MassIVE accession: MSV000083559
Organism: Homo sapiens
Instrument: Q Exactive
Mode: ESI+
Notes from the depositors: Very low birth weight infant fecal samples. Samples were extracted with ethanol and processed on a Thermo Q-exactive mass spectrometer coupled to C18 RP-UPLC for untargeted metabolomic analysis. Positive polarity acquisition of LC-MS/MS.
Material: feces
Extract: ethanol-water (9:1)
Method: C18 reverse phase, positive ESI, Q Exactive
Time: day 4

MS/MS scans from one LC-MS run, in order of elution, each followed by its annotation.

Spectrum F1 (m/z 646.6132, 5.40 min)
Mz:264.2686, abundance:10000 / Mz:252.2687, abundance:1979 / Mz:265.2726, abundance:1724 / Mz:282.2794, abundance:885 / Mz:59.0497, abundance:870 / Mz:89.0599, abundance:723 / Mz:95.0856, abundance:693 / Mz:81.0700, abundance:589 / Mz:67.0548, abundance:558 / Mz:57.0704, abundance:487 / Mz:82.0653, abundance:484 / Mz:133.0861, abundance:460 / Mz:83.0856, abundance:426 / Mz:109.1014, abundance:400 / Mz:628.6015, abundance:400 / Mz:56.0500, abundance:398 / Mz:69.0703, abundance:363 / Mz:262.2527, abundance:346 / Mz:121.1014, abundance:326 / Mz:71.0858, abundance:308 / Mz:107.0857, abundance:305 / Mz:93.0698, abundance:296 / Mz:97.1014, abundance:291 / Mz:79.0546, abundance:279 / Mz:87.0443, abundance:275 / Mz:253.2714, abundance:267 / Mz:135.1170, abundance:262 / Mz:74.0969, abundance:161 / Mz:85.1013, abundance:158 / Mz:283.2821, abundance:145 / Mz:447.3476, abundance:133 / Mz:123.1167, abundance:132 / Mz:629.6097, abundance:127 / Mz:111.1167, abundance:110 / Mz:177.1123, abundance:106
Head-group and chain ions give ceramide: Cer 18:1;O2/24:2, C42H79NO3, [M+H]+. Double-bond positions are not determined.
Assigned peaks: m/z 57.0704 C4H9+; m/z 59.0497 C3H7O+; m/z 67.0548 C5H7+; m/z 81.0700 C6H9+; m/z 82.0653 C5H8N+; m/z 83.0856 C6H11+; m/z 95.0856 C7H11+; m/z 109.1014 C8H13+; m/z 252.2687 C17H34N+; m/z 264.2686 C18H34N+; m/z 282.2794 C18H36NO+; m/z 628.6015 C42H78NO2+

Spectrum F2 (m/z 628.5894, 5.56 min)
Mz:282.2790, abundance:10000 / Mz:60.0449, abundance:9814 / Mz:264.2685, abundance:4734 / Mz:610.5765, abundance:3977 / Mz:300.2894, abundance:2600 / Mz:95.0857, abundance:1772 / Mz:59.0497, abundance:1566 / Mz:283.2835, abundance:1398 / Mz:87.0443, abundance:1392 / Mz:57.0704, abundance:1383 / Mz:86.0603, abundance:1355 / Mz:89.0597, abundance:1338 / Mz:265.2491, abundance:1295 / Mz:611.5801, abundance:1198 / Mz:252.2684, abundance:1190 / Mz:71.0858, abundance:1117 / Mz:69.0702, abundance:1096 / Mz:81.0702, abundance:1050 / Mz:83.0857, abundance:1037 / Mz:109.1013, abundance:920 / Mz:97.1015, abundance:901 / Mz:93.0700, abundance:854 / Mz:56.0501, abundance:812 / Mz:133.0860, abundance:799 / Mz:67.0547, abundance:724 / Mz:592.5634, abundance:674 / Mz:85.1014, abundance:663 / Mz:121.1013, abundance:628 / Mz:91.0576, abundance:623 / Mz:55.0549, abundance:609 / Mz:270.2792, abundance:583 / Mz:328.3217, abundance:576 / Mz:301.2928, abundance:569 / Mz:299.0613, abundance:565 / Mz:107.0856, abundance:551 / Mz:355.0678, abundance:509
Composition C38H78NO5+; not identified further. Class: Sphingolipids. Estimated probability 1.00.
Assigned peaks: m/z 55.0549 C4H7+; m/z 56.0501 C3H6N+; m/z 57.0704 C4H9+; m/z 59.0497 C3H7O+; m/z 60.0449 C2H6NO+; m/z 67.0547 C5H7+; m/z 69.0702 C5H9+; m/z 71.0858 C5H11+; m/z 81.0702 C6H9+; m/z 83.0857 C6H11+; m/z 85.1014 C6H13+; m/z 86.0603 C4H8NO+; m/z 87.0443 C4H7O2+; m/z 93.0700 C7H9+; m/z 95.0857 C7H11+; m/z 97.1015 C7H13+; m/z 107.0856 C8H11+; m/z 109.1013 C8H13+; m/z 121.1013 C9H13+; m/z 252.2684 C17H34N+; m/z 264.2685 C18H34N+; m/z 270.2792 C17H36NO+; m/z 282.2790 C18H36NO+; m/z 300.2894 C18H38NO2+; m/z 328.3217 C20H42NO2+; m/z 610.5765 C38H76NO4+

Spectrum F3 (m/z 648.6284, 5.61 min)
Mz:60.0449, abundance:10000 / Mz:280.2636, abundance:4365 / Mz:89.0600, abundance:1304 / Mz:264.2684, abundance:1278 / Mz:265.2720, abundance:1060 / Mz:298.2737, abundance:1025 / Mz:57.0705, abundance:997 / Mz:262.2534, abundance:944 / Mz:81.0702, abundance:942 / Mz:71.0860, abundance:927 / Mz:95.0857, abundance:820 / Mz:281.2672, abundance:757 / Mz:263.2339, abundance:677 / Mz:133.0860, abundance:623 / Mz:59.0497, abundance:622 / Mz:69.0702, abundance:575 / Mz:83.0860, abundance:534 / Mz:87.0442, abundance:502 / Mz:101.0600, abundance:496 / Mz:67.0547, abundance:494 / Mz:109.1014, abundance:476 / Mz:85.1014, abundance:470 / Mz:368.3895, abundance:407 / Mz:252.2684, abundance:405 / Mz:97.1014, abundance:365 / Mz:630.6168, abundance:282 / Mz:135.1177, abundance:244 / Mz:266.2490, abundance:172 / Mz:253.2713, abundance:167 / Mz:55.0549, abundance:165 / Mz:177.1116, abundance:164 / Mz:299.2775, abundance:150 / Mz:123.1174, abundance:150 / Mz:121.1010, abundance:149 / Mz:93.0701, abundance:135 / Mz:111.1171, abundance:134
Composition C42H82NO3+; not identified further. Estimated probability 0.99.
Assigned peaks: m/z 57.0705 C4H9+; m/z 59.0497 C3H7O+; m/z 60.0449 C2H6NO+; m/z 67.0547 C5H7+; m/z 69.0702 C5H9+; m/z 71.0860 C5H11+; m/z 81.0702 C6H9+; m/z 83.0860 C6H11+; m/z 85.1014 C6H13+; m/z 87.0442 C4H7O2+; m/z 95.0857 C7H11+; m/z 101.0600 C5H9O2+; m/z 109.1014 C8H13+; m/z 252.2684 C17H34N+; m/z 262.2534 C18H32N+; m/z 264.2684 C18H34N+; m/z 280.2636 C18H34NO+; m/z 298.2737 C18H36NO2+; m/z 368.3895 C24H50NO+

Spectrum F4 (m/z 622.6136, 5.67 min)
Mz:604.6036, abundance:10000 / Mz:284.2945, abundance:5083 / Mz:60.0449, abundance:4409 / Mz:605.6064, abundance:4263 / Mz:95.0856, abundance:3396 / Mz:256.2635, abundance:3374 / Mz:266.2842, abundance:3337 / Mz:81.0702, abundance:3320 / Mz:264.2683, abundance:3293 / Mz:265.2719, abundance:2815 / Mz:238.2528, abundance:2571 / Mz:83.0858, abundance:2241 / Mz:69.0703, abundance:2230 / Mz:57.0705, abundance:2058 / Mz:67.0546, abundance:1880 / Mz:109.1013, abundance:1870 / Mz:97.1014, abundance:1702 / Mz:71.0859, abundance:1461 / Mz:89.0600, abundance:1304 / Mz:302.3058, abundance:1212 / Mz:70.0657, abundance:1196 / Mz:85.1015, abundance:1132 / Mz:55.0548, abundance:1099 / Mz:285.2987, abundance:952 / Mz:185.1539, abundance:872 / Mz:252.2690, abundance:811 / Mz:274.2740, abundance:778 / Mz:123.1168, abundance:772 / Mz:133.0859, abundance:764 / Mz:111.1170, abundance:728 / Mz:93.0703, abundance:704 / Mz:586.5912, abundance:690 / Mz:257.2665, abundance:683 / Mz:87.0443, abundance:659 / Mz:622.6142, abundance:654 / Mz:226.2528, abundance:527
Composition C40H80NO3+; not identified further. Estimated probability 1.00.
Assigned peaks: m/z 55.0548 C4H7+; m/z 57.0705 C4H9+; m/z 60.0449 C2H6NO+; m/z 67.0546 C5H7+; m/z 69.0703 C5H9+; m/z 70.0657 C4H8N+; m/z 71.0859 C5H11+; m/z 81.0702 C6H9+; m/z 83.0858 C6H11+; m/z 85.1015 C6H13+; m/z 87.0443 C4H7O2+; m/z 93.0703 C7H9+; m/z 95.0856 C7H11+; m/z 97.1014 C7H13+; m/z 109.1013 C8H13+; m/z 111.1170 C8H15+; m/z 123.1168 C9H15+; m/z 185.1539 C11H21O2+; m/z 226.2528 C15H32N+; m/z 238.2528 C16H32N+; m/z 252.2690 C17H34N+; m/z 256.2635 C16H34NO+; m/z 264.2683 C18H34N+; m/z 266.2842 C18H36N+; m/z 274.2740 C16H36NO2+; m/z 284.2945 C18H38NO+; m/z 302.3058 C18H40NO2+; m/z 586.5912 C40H76NO+; m/z 604.6036 C40H78NO2+; m/z 622.6142 C40H80NO3+ (precursor)

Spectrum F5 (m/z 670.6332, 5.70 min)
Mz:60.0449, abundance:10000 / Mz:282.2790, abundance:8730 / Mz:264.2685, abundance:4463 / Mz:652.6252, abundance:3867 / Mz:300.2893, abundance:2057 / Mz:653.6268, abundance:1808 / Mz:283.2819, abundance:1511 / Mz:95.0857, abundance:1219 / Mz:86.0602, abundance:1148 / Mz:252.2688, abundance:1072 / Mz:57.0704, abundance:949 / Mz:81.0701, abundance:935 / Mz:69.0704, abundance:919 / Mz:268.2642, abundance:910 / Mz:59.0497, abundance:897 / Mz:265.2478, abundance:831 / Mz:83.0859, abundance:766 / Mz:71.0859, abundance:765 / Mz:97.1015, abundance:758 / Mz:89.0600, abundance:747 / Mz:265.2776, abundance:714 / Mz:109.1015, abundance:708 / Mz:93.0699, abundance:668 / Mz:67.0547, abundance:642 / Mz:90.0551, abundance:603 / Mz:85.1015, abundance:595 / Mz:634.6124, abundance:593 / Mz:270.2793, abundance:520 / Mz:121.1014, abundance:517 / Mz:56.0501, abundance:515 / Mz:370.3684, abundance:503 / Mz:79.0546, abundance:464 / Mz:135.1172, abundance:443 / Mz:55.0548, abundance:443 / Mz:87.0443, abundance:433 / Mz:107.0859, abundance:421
Composition C41H84NO5+; not identified further. Estimated probability 0.99.
Assigned peaks: m/z 55.0548 C4H7+; m/z 56.0501 C3H6N+; m/z 57.0704 C4H9+; m/z 59.0497 C3H7O+; m/z 60.0449 C2H6NO+; m/z 67.0547 C5H7+; m/z 69.0704 C5H9+; m/z 71.0859 C5H11+; m/z 79.0546 C6H7+; m/z 81.0701 C6H9+; m/z 83.0859 C6H11+; m/z 85.1015 C6H13+; m/z 86.0602 C4H8NO+; m/z 87.0443 C4H7O2+; m/z 90.0551 C3H8NO2+; m/z 93.0699 C7H9+; m/z 95.0857 C7H11+; m/z 97.1015 C7H13+; m/z 107.0859 C8H11+; m/z 109.1015 C8H13+; m/z 121.1014 C9H13+; m/z 135.1172 C10H15+; m/z 252.2688 C17H34N+; m/z 264.2685 C18H34N+; m/z 268.2642 C17H34NO+; m/z 270.2793 C17H36NO+; m/z 282.2790 C18H36NO+; m/z 300.2893 C18H38NO2+; m/z 370.3684 C23H48NO2+; m/z 634.6124 C41H80NO3+; m/z 652.6252 C41H82NO4+

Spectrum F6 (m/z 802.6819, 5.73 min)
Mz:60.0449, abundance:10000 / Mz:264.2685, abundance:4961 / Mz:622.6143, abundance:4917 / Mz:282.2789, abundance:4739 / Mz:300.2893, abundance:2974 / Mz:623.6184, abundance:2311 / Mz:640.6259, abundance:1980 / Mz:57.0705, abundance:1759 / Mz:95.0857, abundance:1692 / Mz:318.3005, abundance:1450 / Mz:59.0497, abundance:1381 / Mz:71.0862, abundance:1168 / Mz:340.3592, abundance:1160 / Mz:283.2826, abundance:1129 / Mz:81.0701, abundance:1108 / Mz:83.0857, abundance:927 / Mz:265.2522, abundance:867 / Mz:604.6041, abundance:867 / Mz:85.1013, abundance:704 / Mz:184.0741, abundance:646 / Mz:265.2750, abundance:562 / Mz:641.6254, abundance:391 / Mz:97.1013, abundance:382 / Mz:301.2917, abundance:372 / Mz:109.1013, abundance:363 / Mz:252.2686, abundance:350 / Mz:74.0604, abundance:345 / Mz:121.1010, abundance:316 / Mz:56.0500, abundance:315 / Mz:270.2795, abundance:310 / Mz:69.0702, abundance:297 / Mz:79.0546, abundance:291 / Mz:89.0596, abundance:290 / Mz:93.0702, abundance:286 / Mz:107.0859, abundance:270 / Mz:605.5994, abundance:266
C46H92NO9+; most likely C46H91NO9 as [M+H]+. No structure assigned. Estimated probability 0.97.
Assigned peaks: m/z 57.0705 C4H9+; m/z 59.0497 C3H7O+; m/z 60.0449 C2H6NO+; m/z 71.0862 C5H11+; m/z 81.0701 C6H9+; m/z 83.0857 C6H11+; m/z 85.1013 C6H13+; m/z 95.0857 C7H11+; m/z 264.2685 C18H34N+; m/z 265.2522 C18H33O+; m/z 282.2789 C18H36NO+; m/z 300.2893 C18H38NO2+; m/z 318.3005 C18H40NO3+; m/z 340.3592 C22H46NO+; m/z 604.6041 C40H78NO2+; m/z 622.6143 C40H80NO3+; m/z 640.6259 C40H82NO4+

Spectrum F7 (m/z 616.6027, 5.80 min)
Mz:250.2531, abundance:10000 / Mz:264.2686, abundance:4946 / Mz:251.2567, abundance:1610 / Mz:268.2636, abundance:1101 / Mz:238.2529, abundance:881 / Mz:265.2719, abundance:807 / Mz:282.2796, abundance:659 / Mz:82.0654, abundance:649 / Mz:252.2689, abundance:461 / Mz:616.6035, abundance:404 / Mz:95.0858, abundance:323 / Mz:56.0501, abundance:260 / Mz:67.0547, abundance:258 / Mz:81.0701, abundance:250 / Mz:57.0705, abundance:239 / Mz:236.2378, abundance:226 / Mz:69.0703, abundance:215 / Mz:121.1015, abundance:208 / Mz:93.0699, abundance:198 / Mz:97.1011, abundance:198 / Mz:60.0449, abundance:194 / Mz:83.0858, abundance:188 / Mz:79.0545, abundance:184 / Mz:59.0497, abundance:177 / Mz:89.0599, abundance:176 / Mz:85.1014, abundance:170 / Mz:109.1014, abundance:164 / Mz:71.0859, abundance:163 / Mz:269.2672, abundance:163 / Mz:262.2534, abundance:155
Cer 41:2;O2, C41H79NO3, [M+H-H2O]+; ceramide by its class-specific fragments.
Assigned peaks: m/z 82.0654 C5H8N+; m/z 238.2529 C16H32N+; m/z 250.2531 C17H32N+; m/z 252.2689 C17H34N+; m/z 264.2686 C18H34N+; m/z 268.2636 C17H34NO+; m/z 282.2796 C18H36NO+; m/z 616.6035 C41H78NO2+ (precursor)

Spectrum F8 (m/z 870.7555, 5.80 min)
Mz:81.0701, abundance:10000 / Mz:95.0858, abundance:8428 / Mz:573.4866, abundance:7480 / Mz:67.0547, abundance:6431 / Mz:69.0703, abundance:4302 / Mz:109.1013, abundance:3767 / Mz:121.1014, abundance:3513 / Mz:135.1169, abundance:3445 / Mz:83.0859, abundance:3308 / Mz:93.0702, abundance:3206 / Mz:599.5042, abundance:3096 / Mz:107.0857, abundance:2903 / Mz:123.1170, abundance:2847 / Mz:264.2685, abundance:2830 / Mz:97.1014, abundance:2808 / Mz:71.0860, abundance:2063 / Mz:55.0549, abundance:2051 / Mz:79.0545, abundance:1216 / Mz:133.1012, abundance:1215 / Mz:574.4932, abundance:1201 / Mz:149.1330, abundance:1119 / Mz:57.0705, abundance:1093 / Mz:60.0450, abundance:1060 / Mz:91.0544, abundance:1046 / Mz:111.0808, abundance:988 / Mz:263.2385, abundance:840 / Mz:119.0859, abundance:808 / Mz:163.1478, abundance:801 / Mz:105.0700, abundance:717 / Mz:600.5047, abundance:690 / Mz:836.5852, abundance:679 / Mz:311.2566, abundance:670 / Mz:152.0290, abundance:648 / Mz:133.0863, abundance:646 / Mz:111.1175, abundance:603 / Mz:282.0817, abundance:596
Composition C55H100NO6+; not identified further. Class: Glycerolipids. Estimated probability 0.99.
Assigned peaks: m/z 55.0549 C4H7+; m/z 57.0705 C4H9+; m/z 67.0547 C5H7+; m/z 69.0703 C5H9+; m/z 71.0860 C5H11+; m/z 79.0545 C6H7+; m/z 81.0701 C6H9+; m/z 83.0859 C6H11+; m/z 91.0544 C7H7+; m/z 93.0702 C7H9+; m/z 95.0858 C7H11+; m/z 97.1014 C7H13+; m/z 105.0700 C8H9+; m/z 107.0857 C8H11+; m/z 109.1013 C8H13+; m/z 111.0808 C7H11O+; m/z 111.1175 C8H15+; m/z 119.0859 C9H11+; m/z 121.1014 C9H13+; m/z 123.1170 C9H15+; m/z 133.1012 C10H13+; m/z 135.1169 C10H15+; m/z 149.1330 C11H17+; m/z 163.1478 C12H19+; m/z 263.2385 C18H31O+; m/z 264.2685 C18H34N+; m/z 311.2566 C19H35O3+; m/z 573.4866 C37H65O4+; m/z 574.4932 C37H66O4+•; m/z 599.5042 C39H67O4+

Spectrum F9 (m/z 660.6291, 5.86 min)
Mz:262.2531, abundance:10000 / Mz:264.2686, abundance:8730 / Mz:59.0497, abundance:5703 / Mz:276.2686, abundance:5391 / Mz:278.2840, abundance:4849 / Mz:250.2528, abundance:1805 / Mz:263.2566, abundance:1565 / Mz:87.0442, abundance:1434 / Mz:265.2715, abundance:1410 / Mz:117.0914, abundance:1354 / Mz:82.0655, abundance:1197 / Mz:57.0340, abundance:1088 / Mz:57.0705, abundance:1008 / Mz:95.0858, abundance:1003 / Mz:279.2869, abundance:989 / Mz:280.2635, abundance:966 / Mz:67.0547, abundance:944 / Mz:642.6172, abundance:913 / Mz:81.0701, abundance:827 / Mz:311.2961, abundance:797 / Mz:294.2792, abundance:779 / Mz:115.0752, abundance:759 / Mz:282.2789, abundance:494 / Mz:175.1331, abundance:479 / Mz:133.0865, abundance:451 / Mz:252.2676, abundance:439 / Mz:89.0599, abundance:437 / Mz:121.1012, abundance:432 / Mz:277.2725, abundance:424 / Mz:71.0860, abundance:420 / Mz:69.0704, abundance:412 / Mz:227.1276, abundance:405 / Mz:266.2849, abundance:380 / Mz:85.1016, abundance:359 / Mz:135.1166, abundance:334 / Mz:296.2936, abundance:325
Cer 43:3;O2, C43H81NO3, [M+H]+; ceramide by its class-specific fragments. Only the total of carbons and double bonds is known.
Assigned peaks: m/z 57.0340 C3H5O+; m/z 57.0705 C4H9+; m/z 59.0497 C3H7O+; m/z 67.0547 C5H7+; m/z 69.0704 C5H9+; m/z 71.0860 C5H11+; m/z 81.0701 C6H9+; m/z 82.0655 C5H8N+; m/z 87.0442 C4H7O2+; m/z 95.0858 C7H11+; m/z 115.0752 C6H11O2+; m/z 117.0914 C6H13O2+; m/z 121.1012 C9H13+; m/z 175.1331 C9H19O3+; m/z 250.2528 C17H32N+; m/z 252.2676 C17H34N+; m/z 262.2531 C18H32N+; m/z 264.2686 C18H34N+; m/z 276.2686 C19H34N+; m/z 278.2840 C19H36N+; m/z 280.2635 C18H34NO+; m/z 282.2789 C18H36NO+; m/z 294.2792 C19H36NO+; m/z 311.2961 C20H39O2+; m/z 642.6172 C43H80NO2+

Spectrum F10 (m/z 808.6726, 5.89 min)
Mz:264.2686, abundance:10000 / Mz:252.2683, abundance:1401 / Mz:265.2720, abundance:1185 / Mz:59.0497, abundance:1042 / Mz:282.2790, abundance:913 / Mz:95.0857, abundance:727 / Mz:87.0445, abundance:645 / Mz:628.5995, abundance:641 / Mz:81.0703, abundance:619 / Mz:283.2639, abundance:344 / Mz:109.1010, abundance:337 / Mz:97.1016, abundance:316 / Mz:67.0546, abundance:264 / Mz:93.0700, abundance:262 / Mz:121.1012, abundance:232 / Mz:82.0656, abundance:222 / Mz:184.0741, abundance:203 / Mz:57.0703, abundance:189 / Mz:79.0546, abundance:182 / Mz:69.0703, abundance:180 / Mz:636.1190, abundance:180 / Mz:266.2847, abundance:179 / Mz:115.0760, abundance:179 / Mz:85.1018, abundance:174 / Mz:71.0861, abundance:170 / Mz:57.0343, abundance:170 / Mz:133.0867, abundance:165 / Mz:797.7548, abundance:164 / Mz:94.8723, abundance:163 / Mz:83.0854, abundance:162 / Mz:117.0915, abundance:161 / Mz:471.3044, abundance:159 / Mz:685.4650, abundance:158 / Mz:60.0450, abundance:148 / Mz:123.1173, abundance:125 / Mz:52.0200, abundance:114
C48H90NO8+; most likely C48H89NO8 as [M+H]+. No structure assigned. Estimated probability 0.93.
Assigned peaks: m/z 59.0497 C3H7O+; m/z 81.0703 C6H9+; m/z 87.0445 C4H7O2+; m/z 95.0857 C7H11+; m/z 252.2683 C17H34N+; m/z 264.2686 C18H34N+; m/z 282.2790 C18H36NO+

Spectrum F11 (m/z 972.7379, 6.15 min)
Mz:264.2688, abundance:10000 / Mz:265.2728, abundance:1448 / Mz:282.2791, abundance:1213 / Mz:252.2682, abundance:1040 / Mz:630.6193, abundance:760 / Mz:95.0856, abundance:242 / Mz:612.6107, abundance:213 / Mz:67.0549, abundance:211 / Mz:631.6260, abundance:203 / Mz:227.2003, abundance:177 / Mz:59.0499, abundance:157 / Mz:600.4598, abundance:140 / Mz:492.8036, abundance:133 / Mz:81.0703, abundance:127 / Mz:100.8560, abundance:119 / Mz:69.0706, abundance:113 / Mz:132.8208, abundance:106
C54H102NO13+; most likely C54H101NO13 as [M+H]+. No structure assigned. Class: Sphingolipids. Estimated probability 0.97.
Assigned peaks: m/z 252.2682 C17H34N+; m/z 264.2688 C18H34N+; m/z 282.2791 C18H36NO+; m/z 630.6193 C42H80NO2+

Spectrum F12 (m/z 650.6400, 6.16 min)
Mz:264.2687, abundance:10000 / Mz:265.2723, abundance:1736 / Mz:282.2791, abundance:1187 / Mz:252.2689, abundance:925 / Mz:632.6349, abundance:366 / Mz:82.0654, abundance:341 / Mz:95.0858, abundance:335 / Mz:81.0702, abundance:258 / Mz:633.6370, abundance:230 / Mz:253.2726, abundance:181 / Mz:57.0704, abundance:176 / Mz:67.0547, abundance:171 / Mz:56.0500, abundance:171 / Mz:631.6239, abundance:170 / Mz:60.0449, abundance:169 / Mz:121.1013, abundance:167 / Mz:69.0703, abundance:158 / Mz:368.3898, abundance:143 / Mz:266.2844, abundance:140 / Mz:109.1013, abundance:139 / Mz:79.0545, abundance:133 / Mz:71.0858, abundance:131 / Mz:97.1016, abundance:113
Tentative: Cer 18:1;O2/24:0 (C42H83NO3, [M+H]+). Double-bond positions are not determined.
Assigned peaks: m/z 252.2689 C17H34N+; m/z 264.2687 C18H34N+; m/z 282.2791 C18H36NO+; m/z 632.6349 C42H82NO2+

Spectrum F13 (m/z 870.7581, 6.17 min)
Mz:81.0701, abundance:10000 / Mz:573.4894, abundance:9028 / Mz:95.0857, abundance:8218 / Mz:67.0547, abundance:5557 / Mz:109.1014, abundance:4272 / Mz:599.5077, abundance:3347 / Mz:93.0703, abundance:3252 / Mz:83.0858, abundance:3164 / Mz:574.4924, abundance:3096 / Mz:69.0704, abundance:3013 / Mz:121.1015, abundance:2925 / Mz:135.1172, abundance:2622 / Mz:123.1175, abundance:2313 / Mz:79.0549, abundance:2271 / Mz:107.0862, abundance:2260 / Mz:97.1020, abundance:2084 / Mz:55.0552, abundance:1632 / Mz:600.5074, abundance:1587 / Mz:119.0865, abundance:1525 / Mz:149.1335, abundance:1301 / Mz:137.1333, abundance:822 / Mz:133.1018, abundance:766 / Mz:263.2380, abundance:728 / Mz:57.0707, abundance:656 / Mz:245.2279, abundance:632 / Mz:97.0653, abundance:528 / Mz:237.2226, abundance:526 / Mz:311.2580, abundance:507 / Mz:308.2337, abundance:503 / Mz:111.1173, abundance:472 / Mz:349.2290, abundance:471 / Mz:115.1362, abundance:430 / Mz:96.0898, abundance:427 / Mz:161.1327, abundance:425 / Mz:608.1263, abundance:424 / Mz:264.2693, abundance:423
Lipid: TG 52:5 (C55H96O6, [M+NH4]+).
Assigned peaks: m/z 55.0552 C4H7+; m/z 57.0707 C4H9+; m/z 67.0547 C5H7+; m/z 69.0704 C5H9+; m/z 79.0549 C6H7+; m/z 81.0701 C6H9+; m/z 83.0858 C6H11+; m/z 93.0703 C7H9+; m/z 95.0857 C7H11+; m/z 97.0653 C6H9O+; m/z 97.1020 C7H13+; m/z 107.0862 C8H11+; m/z 109.1014 C8H13+; m/z 111.1173 C8H15+; m/z 119.0865 C9H11+; m/z 121.1015 C9H13+; m/z 123.1175 C9H15+; m/z 133.1018 C10H13+; m/z 135.1172 C10H15+; m/z 137.1333 C10H17+; m/z 149.1335 C11H17+; m/z 161.1327 C12H17+; m/z 237.2226 C16H29O+; m/z 245.2279 C18H29+; m/z 263.2380 C18H31O+; m/z 264.2693 C18H34N+; m/z 311.2580 C19H35O3+; m/z 573.4894 C37H65O4+; m/z 599.5077 C39H67O4+

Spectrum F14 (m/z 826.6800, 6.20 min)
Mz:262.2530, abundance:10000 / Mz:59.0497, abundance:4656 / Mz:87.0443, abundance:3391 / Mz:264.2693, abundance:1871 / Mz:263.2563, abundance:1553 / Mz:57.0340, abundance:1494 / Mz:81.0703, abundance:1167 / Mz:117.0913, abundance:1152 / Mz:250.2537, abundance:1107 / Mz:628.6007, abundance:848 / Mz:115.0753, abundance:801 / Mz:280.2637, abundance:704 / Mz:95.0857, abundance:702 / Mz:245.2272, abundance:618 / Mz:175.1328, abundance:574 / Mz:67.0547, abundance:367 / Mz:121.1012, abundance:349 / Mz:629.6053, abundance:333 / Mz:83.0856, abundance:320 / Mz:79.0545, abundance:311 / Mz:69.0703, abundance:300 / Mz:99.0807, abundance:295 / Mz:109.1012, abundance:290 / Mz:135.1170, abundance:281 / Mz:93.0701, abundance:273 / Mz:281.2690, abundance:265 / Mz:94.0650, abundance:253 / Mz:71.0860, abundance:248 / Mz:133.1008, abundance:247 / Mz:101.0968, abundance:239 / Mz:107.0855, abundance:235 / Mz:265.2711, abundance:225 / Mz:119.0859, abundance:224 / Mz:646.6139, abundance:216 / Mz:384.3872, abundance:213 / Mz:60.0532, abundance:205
C48H92NO9+; most likely C48H91NO9 as [M+H]+. No structure assigned. Class: Sphingolipids. Estimated probability 0.92.
Assigned peaks: m/z 57.0340 C3H5O+; m/z 59.0497 C3H7O+; m/z 81.0703 C6H9+; m/z 87.0443 C4H7O2+; m/z 95.0857 C7H11+; m/z 115.0753 C6H11O2+; m/z 117.0913 C6H13O2+; m/z 175.1328 C9H19O3+; m/z 245.2272 C18H29+; m/z 250.2537 C17H32N+; m/z 262.2530 C18H32N+; m/z 264.2693 C18H34N+; m/z 280.2637 C18H34NO+

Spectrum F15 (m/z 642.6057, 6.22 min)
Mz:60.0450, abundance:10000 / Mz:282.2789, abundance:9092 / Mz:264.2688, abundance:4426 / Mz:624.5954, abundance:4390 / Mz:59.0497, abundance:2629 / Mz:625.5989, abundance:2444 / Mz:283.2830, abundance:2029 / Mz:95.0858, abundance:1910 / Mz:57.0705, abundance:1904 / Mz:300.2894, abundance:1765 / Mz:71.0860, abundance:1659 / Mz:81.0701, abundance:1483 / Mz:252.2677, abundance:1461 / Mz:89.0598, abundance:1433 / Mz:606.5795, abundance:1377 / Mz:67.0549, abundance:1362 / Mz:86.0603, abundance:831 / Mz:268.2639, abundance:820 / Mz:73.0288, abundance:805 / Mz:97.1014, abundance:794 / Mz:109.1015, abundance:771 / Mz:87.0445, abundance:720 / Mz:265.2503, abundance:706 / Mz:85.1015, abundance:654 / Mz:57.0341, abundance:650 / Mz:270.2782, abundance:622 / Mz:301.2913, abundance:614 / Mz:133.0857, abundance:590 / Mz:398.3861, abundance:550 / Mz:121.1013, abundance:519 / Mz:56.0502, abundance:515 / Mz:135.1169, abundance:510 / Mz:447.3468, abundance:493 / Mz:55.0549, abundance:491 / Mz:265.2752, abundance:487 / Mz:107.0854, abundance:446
Composition C39H80NO5+; not identified further. Estimated probability 0.99.
Assigned peaks: m/z 55.0549 C4H7+; m/z 56.0502 C3H6N+; m/z 57.0341 C3H5O+; m/z 57.0705 C4H9+; m/z 59.0497 C3H7O+; m/z 60.0450 C2H6NO+; m/z 67.0549 C5H7+; m/z 71.0860 C5H11+; m/z 73.0288 C3H5O2+; m/z 81.0701 C6H9+; m/z 85.1015 C6H13+; m/z 86.0603 C4H8NO+; m/z 87.0445 C4H7O2+; m/z 95.0858 C7H11+; m/z 97.1014 C7H13+; m/z 107.0854 C8H11+; m/z 109.1015 C8H13+; m/z 121.1013 C9H13+; m/z 135.1169 C10H15+; m/z 252.2677 C17H34N+; m/z 264.2688 C18H34N+; m/z 268.2639 C17H34NO+; m/z 270.2782 C17H36NO+; m/z 282.2789 C18H36NO+; m/z 300.2894 C18H38NO2+; m/z 606.5795 C39H76NO3+; m/z 624.5954 C39H78NO4+

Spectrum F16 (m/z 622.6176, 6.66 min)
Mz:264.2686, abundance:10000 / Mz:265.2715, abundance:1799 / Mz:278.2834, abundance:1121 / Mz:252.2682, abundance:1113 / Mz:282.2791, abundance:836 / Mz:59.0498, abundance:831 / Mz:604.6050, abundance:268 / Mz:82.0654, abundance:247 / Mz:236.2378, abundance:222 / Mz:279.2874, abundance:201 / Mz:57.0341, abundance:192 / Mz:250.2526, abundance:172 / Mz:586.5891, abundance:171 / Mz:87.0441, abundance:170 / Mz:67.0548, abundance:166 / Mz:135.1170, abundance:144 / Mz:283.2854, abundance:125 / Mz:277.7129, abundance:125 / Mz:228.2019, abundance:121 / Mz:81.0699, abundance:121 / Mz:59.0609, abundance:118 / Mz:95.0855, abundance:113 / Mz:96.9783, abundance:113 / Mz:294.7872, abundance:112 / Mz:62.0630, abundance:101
C40H80NO3+; most likely C40H79NO3 as [M+H]+. No structure assigned. Estimated probability 0.97.
Assigned peaks: m/z 59.0498 C3H7O+; m/z 252.2682 C17H34N+; m/z 264.2686 C18H34N+; m/z 278.2834 C19H36N+; m/z 282.2791 C18H36NO+

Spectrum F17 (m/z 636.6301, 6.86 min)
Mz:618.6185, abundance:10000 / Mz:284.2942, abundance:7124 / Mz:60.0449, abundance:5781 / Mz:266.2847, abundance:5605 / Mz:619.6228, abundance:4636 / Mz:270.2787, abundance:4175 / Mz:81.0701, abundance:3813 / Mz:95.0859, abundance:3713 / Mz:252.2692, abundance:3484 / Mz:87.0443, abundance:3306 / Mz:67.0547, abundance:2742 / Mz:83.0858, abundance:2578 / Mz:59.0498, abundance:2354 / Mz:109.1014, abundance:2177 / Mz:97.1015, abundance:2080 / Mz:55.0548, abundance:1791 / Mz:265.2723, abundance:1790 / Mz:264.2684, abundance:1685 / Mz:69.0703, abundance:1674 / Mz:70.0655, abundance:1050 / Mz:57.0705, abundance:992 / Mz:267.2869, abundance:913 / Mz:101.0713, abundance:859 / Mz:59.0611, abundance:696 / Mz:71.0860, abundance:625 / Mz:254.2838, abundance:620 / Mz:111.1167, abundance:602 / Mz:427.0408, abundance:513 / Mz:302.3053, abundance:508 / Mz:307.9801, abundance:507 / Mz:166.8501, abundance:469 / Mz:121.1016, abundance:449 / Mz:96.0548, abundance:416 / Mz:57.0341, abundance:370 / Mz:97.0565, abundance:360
Lipid Cer 41:1;O2 (C41H81NO3, [M+H]+); chains and positions are not fixed. Estimated probability 0.96.
Assigned peaks: m/z 55.0548 C4H7+; m/z 57.0705 C4H9+; m/z 59.0498 C3H7O+; m/z 60.0449 C2H6NO+; m/z 67.0547 C5H7+; m/z 69.0703 C5H9+; m/z 70.0655 C4H8N+; m/z 71.0860 C5H11+; m/z 81.0701 C6H9+; m/z 83.0858 C6H11+; m/z 87.0443 C4H7O2+; m/z 95.0859 C7H11+; m/z 97.1015 C7H13+; m/z 109.1014 C8H13+; m/z 111.1167 C8H15+; m/z 121.1016 C9H13+; m/z 252.2692 C17H34N+; m/z 254.2838 C17H36N+; m/z 264.2684 C18H34N+; m/z 266.2847 C18H36N+; m/z 270.2787 C17H36NO+; m/z 284.2942 C18H38NO+; m/z 302.3053 C18H40NO2+; m/z 618.6185 C41H80NO2+

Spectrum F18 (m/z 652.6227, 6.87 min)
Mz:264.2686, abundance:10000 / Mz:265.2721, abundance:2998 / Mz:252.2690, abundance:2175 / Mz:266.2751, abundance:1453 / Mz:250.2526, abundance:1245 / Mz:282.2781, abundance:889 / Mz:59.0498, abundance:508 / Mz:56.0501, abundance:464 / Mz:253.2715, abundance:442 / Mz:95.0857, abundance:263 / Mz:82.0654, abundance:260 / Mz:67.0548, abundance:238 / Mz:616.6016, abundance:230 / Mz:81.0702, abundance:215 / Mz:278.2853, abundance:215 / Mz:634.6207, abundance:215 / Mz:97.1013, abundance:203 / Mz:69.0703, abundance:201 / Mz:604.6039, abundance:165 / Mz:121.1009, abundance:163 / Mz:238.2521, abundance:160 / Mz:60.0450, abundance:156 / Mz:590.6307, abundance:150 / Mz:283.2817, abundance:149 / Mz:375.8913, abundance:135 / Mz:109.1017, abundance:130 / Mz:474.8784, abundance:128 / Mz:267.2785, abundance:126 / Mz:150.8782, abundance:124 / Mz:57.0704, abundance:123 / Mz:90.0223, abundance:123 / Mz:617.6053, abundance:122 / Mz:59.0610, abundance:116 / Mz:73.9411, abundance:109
C41H82NO4+; most likely C41H81NO4 as [M+H]+. No structure assigned. Estimated probability 0.94.
Assigned peaks: m/z 56.0501 C3H6N+; m/z 59.0498 C3H7O+; m/z 250.2526 C17H32N+; m/z 252.2690 C17H34N+; m/z 264.2686 C18H34N+; m/z 282.2781 C18H36NO+
